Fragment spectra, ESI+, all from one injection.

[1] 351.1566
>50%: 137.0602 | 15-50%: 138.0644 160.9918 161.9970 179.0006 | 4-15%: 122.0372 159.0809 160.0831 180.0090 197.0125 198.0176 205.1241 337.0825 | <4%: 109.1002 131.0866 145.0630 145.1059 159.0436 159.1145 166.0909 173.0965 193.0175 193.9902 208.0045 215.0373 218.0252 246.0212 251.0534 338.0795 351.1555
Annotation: Ion C20H24NaO4+, likely [M+Na]+ of C20H24O4; structure open. Estimated probability 0.92. Retention time: 4.2 min.
Annotated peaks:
- m/z 137.0602 C8H9O2+
- m/z 159.0809 C11H11O+ (C9H13NaO3 lost)
- m/z 351.1555 C20H24NaO4+ (precursor)
Possible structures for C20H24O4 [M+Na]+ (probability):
- Guaiacin, COc1cc(C2c3cc(O)c(OC)cc3CC(C)C2C)ccc1O: 0.16
- Dihydrodehydrodiisoeugenol, CCCc1cc(OC)c2c(c1)C(C)C(c1ccc(O)c(OC)c1)O2: 0.05
- something else: 0.79

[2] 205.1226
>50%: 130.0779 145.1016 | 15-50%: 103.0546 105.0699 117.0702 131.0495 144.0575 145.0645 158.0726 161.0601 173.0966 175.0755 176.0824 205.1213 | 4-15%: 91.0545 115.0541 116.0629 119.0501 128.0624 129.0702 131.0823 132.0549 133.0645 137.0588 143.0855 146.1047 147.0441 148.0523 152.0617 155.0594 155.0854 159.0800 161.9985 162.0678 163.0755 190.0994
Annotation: The ion is C13H17O2+. Estimated probability 0.98. Retention time: 4.2 min.
Annotated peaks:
- m/z 91.0545 C7H7+ (C6H10O2 lost)
- m/z 103.0546 C8H7+ (C5H10O2 lost)
- m/z 105.0699 C8H9+ (C5H8O2 lost)
- m/z 115.0541 C9H7+ (C4H10O2 lost)
- m/z 116.0629 C9H8+•
- m/z 117.0702 C9H9+ (C4H8O2 lost)
- m/z 119.0501 C8H7O+ (C5H10O lost)
- m/z 129.0702 C10H9+ (C3H8O2 lost)
- m/z 130.0779 C10H10+•
- m/z 131.0495 C9H7O+ (C4H10O lost)
- m/z 133.0645 C9H9O+ (C4H8O lost)
- m/z 143.0855 C11H11+ (C2H6O2 lost)
- m/z 144.0575 C10H8O+•
- m/z 145.0645 C10H9O+ (C3H8O lost)
- m/z 145.1016 C11H13+ (C2H4O2 lost)
- m/z 147.0441 C9H7O2+ (C4H10 lost)
- m/z 148.0523 C9H8O2+•
- m/z 155.0854 C12H11+ (CH6O2 lost)
- m/z 158.0726 C11H10O+•
- m/z 159.0800 C11H11O+ (C2H6O lost)
- m/z 161.0601 C10H9O2+ (C3H8 lost)
- m/z 162.0678 C10H10O2+•
- m/z 163.0755 C10H11O2+ (C3H6 lost)
- m/z 173.0966 C12H13O+ (CH4O lost)
- m/z 175.0755 C11H11O2+ (C2H6 lost)
- m/z 205.1213 C13H17O2+ (precursor)

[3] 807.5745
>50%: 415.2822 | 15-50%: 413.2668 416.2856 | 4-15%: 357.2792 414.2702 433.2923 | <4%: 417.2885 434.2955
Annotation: The ion is C48H80NaO8+. Likely class: Steroids and steroid derivatives. Estimated probability 1.00. Retention time: 4.3 min.
Annotated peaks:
- m/z 357.2792 C24H37O2+
- m/z 413.2668 C24H38NaO4+
- m/z 415.2822 C24H40NaO4+
- m/z 433.2923 C24H42NaO5+

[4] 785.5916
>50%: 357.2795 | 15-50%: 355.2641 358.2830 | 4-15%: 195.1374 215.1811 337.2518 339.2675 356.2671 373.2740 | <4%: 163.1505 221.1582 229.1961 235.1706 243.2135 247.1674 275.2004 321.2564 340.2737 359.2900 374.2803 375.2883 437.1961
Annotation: The ion is C48H81O8+. Likely class: Steroids and steroid derivatives. Estimated probability 1.00. Retention time: 4.3 min.
Annotated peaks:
- m/z 195.1374 C12H19O2+
- m/z 337.2518 C24H33O+
- m/z 339.2675 C24H35O+
- m/z 355.2641 C24H35O2+
- m/z 357.2795 C24H37O2+
- m/z 373.2740 C24H37O3+
Possible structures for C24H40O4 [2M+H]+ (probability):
- Deoxycholic acid, CC(CCC(=O)O)C1CCC2C3CCC4CC(O)CCC4(C)C3CC(O)C12C: 0.30
- ChenoDeoxyCholic acid, CC(CCC(=O)O)C1CCC2C3C(O)CC4CC(O)CCC4(C)C3CCC12C: 0.13
- Hyodeoxycholic acid, CC(CCC(=O)O)C1CCC2C3CC(O)C4CC(O)CCC4(C)C3CCC12C: 0.05
- CC(CCC(=O)O)C1CCC2C3CCC4CC(O)CCC4(C)C3C(O)CC12C: 0.04
- 1beta,3alpha-Dihydroxy-5beta-cholan-24-oic Acid, CC(CCC(=O)O)C1CCC2C3CCC4CC(O)CC(O)C4(C)C3CCC12C: 0.03
- something else: 0.45

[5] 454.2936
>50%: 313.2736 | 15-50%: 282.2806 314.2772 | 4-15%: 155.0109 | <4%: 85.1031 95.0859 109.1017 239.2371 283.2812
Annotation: lysophosphatidylethanolamine; LPE 16:0; C21H44NO7P; [M+H]+. Retention time: 4.8 min.
Annotated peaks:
- m/z 155.0109 C3H8O5P+
- m/z 282.2806 C18H36NO+ (C3H9O6P lost)
- m/z 313.2736 C19H37O3+ (C2H8NO4P lost)

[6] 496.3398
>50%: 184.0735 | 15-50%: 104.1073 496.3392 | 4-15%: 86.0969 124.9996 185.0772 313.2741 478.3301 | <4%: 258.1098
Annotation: [M+H]+ of LPC 16:0, C24H50NO7P (rule-based lipid annotation). Retention time: 4.9 min.
Annotated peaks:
- m/z 86.0969 C5H12N+
- m/z 104.1073 C5H14NO+
- m/z 124.9996 C2H6O4P+
- m/z 184.0735 C5H15NO4P+
- m/z 313.2741 C19H37O3+ (C5H14NO4P lost)
- m/z 478.3301 C24H49NO6P+ (H2O lost)
- m/z 496.3392 C24H51NO7P+ (precursor)

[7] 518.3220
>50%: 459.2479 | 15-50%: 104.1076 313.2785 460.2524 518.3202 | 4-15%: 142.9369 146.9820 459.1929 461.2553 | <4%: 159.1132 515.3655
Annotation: Lipid LPC 16:0 (C24H50NO7P, [M+Na]+); chains and positions are not fixed. Estimated probability 0.95. Retention time: 4.9 min.
Annotated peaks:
- m/z 104.1076 C5H14NO+
- m/z 146.9820 C2H5NaO4P+
- m/z 459.2479 C21H41NaO7P+ (C3H9N lost)
- m/z 518.3202 C24H50NNaO7P+ (precursor)

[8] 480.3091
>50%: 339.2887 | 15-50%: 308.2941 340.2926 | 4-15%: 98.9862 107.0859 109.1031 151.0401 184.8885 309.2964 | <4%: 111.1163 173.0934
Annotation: Fragments are those of a lysophosphatidylethanolamine. Mass fits LPE 18:1, C23H46NO7P, as [M+H]+. Retention time: 5.0 min.
Annotated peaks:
- m/z 107.0859 C8H11+
- m/z 151.0401 C8H7O3+
- m/z 308.2941 C20H38NO+ (C3H9O6P lost)
- m/z 339.2887 C21H39O3+ (C2H8NO4P lost)

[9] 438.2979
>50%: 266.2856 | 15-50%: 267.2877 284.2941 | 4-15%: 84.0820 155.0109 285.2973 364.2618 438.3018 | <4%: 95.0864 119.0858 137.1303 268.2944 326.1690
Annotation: [M+H]+ of C21H44NO6P. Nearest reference: LPE O-16:1; the fit is partial. The chain is known only by its carbons and double bonds. Compound class: ether lysophosphatidylethanolamine. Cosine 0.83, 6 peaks. Retention time: 5.0 min.
Annotated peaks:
- m/z 95.0864 C7H11+
- m/z 155.0109 C3H8O5P+
- m/z 266.2856 C18H36N+ (C3H9O6P lost)
- m/z 284.2941 C18H38NO+ (C3H7O5P lost)
- m/z 364.2618 C18H39NO4P+ (C3H6O2 lost)
- m/z 438.3018 C21H45NO6P+ (precursor)

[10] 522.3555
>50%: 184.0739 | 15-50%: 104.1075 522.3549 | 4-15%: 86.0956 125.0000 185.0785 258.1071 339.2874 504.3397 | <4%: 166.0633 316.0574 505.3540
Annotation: LPC 18:1, C26H52NO7P, [M+H]+; lysophosphatidylcholine by its class-specific fragments. Retention time: 5.0 min.
Annotated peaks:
- m/z 86.0956 C5H12N+
- m/z 104.1075 C5H14NO+
- m/z 125.0000 C2H6O4P+
- m/z 184.0739 C5H15NO4P+
- m/z 522.3549 C26H53NO7P+ (precursor)

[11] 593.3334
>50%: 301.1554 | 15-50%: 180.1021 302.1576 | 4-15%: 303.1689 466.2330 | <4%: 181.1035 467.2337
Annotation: Ion C33H45N4O6+, likely [M+H]+ of C33H44N4O6; structure open. Likely class: Tetrapyrroles and derivatives. Estimated probability 0.99. Retention time: 5.1 min.
Annotated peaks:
- m/z 180.1021 C10H14NO2+
- m/z 301.1554 C17H21N2O3+
- m/z 466.2330 C26H32N3O5+ (C7H13NO lost)
Possible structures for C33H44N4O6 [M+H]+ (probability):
- Urobilinogen, CCC1=C(C)C(Cc2[nH]c(Cc3[nH]c(CC4NC(=O)C(C)=C4CC)c(C)c3CCC(=O)O)c(CCC(=O)O)c2C)NC1=O: 0.45
- something else: 0.55

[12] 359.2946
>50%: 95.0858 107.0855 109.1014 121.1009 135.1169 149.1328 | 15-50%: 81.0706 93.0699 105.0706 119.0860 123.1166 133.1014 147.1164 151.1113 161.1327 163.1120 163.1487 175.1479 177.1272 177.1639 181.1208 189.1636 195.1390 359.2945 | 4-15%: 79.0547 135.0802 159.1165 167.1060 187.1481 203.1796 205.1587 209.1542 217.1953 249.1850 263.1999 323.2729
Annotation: The ion is C24H39O2+. Likely class: Steroids and steroid derivatives. May be an in-source fragment. Estimated probability 1.00. Retention time: 5.3 min.
Annotated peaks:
- m/z 79.0547 C6H7+
- m/z 81.0706 C6H9+
- m/z 93.0699 C7H9+
- m/z 95.0858 C7H11+
- m/z 105.0706 C8H9+
- m/z 107.0855 C8H11+
- m/z 109.1014 C8H13+
- m/z 119.0860 C9H11+
- m/z 121.1009 C9H13+
- m/z 123.1166 C9H15+
- m/z 133.1014 C10H13+
- m/z 135.0802 C9H11O+
- m/z 135.1169 C10H15+
- m/z 147.1164 C11H15+
- m/z 149.1328 C11H17+
- m/z 151.1113 C10H15O+
- m/z 159.1165 C12H15+
- m/z 161.1327 C12H17+ (C12H22O2 lost)
- m/z 163.1120 C11H15O+ (C13H24O lost)
- m/z 163.1487 C12H19+ (C12H20O2 lost)
- m/z 167.1060 C10H15O2+ (C14H24 lost)
- m/z 175.1479 C13H19+ (C11H20O2 lost)
- m/z 177.1272 C12H17O+ (C12H22O lost)
- m/z 177.1639 C13H21+ (C11H18O2 lost)
- m/z 187.1481 C14H19+ (C10H20O2 lost)
- m/z 189.1636 C14H21+ (C10H18O2 lost)
- m/z 195.1390 C12H19O2+ (C12H20 lost)
- m/z 203.1796 C15H23+ (C9H16O2 lost)
- m/z 205.1587 C14H21O+ (C10H18O lost)
- m/z 209.1542 C13H21O2+ (C11H18 lost)
- m/z 217.1953 C16H25+ (C8H14O2 lost)
- m/z 249.1850 C16H25O2+ (C8H14 lost)
- m/z 263.1999 C17H27O2+ (C7H12 lost)
- m/z 323.2729 C24H35+ (2 H2O lost)
- m/z 359.2945 C24H39O2+ (precursor)

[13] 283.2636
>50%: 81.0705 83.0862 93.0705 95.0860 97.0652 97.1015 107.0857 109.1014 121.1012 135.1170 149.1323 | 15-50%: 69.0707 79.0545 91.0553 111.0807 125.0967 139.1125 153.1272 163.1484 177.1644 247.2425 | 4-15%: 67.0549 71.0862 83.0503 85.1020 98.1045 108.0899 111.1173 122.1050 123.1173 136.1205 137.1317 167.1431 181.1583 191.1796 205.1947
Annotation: The ion is C18H35O2+. Likely class: Fatty Acyls. Estimated probability 1.00. Retention time: 5.5 min.
Annotated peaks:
- m/z 67.0549 C5H7+
- m/z 69.0707 C5H9+
- m/z 71.0862 C5H11+
- m/z 79.0545 C6H7+
- m/z 81.0705 C6H9+
- m/z 83.0503 C5H7O+
- m/z 83.0862 C6H11+
- m/z 85.1020 C6H13+ (C12H22O2 lost)
- m/z 91.0553 C7H7+ (C11H28O2 lost)
- m/z 93.0705 C7H9+ (C11H26O2 lost)
- m/z 95.0860 C7H11+ (C11H24O2 lost)
- m/z 97.0652 C6H9O+ (C12H26O lost)
- m/z 97.1015 C7H13+ (C11H22O2 lost)
- m/z 107.0857 C8H11+ (C10H24O2 lost)
- m/z 109.1014 C8H13+ (C10H22O2 lost)
- m/z 111.0807 C7H11O+ (C11H24O lost)
- m/z 111.1173 C8H15+ (C10H20O2 lost)
- m/z 121.1012 C9H13+ (C9H22O2 lost)
- m/z 123.1173 C9H15+ (C9H20O2 lost)
- m/z 125.0967 C8H13O+ (C10H22O lost)
- m/z 135.1170 C10H15+ (C8H20O2 lost)
- m/z 137.1317 C10H17+ (C8H18O2 lost)
- m/z 139.1125 C9H15O+ (C9H20O lost)
- m/z 149.1323 C11H17+ (C7H18O2 lost)
- m/z 153.1272 C10H17O+ (C8H18O lost)
- m/z 167.1431 C11H19O+ (C7H16O lost)
- m/z 181.1583 C12H21O+ (C6H14O lost)
- m/z 205.1947 C15H25+ (C3H10O2 lost)
- m/z 247.2425 C18H31+ (2 H2O lost)

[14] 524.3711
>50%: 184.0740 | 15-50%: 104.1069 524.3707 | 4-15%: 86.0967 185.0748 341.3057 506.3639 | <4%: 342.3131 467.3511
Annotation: [M+H]+ of LPC 18:0, C26H54NO7P (rule-based lipid annotation). Retention time: 5.6 min.
Annotated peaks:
- m/z 86.0967 C5H12N+
- m/z 104.1069 C5H14NO+
- m/z 184.0740 C5H15NO4P+
- m/z 341.3057 C21H41O3+ (C5H14NO4P lost)
- m/z 524.3707 C26H55NO7P+ (precursor)

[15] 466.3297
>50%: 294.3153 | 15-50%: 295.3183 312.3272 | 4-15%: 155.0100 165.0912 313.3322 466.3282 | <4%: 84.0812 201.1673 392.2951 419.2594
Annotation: Ion C23H49NO6P+, likely [M+H]+ of C23H48NO6P; structure open. Estimated probability 0.97. Retention time: 5.7 min.
Annotated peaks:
- m/z 155.0100 C3H8O5P+
- m/z 165.0912 C10H13O2+
- m/z 294.3153 C20H40N+ (C3H9O6P lost)
- m/z 312.3272 C20H42NO+ (C3H7O5P lost)
- m/z 466.3282 C23H49NO6P+ (precursor)
Possible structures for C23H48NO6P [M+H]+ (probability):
- CCCCCCCCC=CCCCCCCCCNCCOP(=O)(O)OCC(O)CO (in silico): 0.09
- something else: 0.91

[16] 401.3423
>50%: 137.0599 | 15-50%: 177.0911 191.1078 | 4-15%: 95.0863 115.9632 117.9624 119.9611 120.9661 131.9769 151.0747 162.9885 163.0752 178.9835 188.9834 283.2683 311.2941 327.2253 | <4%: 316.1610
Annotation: The ion is C27H45O2+. Estimated probability 0.99. Retention time: 6.9 min.
Annotated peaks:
- m/z 95.0863 C7H11+
- m/z 137.0599 C8H9O2+
- m/z 151.0747 C9H11O2+
- m/z 163.0752 C10H11O2+
- m/z 177.0911 C11H13O2+
- m/z 191.1078 C12H15O2+
- m/z 311.2941 C20H39O2+ (C7H6 lost)
Possible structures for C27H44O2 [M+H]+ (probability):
- CC(=CCCC1(C)CCc2cc(O)cc(C)c2O1)CCCC(C)CCCC(C)C: 0.30
- something else: 0.70

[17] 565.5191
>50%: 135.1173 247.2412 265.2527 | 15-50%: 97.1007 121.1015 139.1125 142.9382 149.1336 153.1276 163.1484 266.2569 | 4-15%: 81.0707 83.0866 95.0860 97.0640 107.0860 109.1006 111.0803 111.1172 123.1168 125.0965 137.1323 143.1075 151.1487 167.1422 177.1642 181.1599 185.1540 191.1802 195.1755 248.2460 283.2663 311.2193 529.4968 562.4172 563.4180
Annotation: The ion is C36H69O4+. Likely class: Fatty Acyls. Estimated probability 1.00. Retention time: 7.1 min.
Annotated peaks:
- m/z 81.0707 C6H9+
- m/z 83.0866 C6H11+
- m/z 95.0860 C7H11+
- m/z 97.0640 C6H9O+
- m/z 97.1007 C7H13+
- m/z 107.0860 C8H11+
- m/z 109.1006 C8H13+
- m/z 111.0803 C7H11O+
- m/z 111.1172 C8H15+
- m/z 121.1015 C9H13+
- m/z 123.1168 C9H15+
- m/z 125.0965 C8H13O+
- m/z 135.1173 C10H15+
- m/z 137.1323 C10H17+
- m/z 139.1125 C9H15O+
- m/z 143.1075 C8H15O2+
- m/z 149.1336 C11H17+
- m/z 151.1487 C11H19+
- m/z 153.1276 C10H17O+
- m/z 163.1484 C12H19+
- m/z 177.1642 C13H21+
- m/z 181.1599 C12H21O+
- m/z 185.1540 C11H21O2+
- m/z 191.1802 C14H23+
- m/z 195.1755 C13H23O+
- m/z 265.2527 C18H33O+
- m/z 529.4968 C36H65O2+ (2 H2O lost)

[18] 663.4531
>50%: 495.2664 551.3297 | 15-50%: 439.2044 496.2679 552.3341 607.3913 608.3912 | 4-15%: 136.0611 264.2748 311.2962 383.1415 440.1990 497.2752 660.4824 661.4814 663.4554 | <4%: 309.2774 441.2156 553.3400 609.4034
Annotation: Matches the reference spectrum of Tris(2,4-di-tert-butylphenyl)phosphate. Formula C42H63O4P, ion [M+H]+, structure CC(C)(C)c1ccc(OP(=O)(Oc2ccc(C(C)(C)C)cc2C(C)(C)C)Oc2ccc(C(C)(C)C)cc2C(C)(C)C)c(C(C)(C)C)c1. (Organic phosphoric acids and derivatives). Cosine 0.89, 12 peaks. Retention time: 7.7 min.
Annotated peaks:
- m/z 383.1415 C22H24O4P+
- m/z 439.2044 C26H32O4P+
- m/z 495.2664 C30H40O4P+ (C12H24 lost)
- m/z 551.3297 C34H48O4P+ (C8H16 lost)
- m/z 607.3913 C38H56O4P+ (C4H8 lost)
- m/z 663.4554 C42H64O4P+ (precursor)

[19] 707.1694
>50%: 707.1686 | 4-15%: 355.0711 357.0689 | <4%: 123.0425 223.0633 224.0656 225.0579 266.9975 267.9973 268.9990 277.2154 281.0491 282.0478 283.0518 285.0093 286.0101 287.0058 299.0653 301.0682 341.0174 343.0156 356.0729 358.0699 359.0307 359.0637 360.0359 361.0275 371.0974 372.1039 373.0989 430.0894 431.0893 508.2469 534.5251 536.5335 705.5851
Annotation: No annotation. Retention time: 8.2 min.

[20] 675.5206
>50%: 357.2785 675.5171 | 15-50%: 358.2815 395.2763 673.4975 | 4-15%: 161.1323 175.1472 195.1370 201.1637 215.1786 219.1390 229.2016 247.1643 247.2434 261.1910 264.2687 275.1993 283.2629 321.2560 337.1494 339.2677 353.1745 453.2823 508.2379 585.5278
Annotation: Not annotated. Retention time: 8.4 min.

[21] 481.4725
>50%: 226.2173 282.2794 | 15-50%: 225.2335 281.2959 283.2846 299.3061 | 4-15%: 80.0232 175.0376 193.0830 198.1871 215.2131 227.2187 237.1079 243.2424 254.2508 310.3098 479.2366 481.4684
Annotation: Ion C30H61N2O2+, likely [M+H]+ of C30H60N2O2; structure open. Estimated probability 0.97. Retention time: 8.8 min.
Annotated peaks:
- m/z 215.2131 C12H27N2O+
- m/z 225.2335 C14H29N2+
- m/z 226.2173 C14H28NO+
- m/z 281.2959 C18H37N2+
- m/z 282.2794 C18H36NO+ (C12H25NO lost)
- m/z 299.3061 C18H39N2O+ (C12H22O lost)
- m/z 310.3098 C20H40NO+ (C10H21NO lost)
- m/z 481.4684 C30H61N2O2+ (precursor)
Possible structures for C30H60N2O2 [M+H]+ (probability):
- CCCCCCCCCCCCCCCC(=O)NCCNC(=O)CCCCCCCCCCC (in silico): 0.18
- something else: 0.82
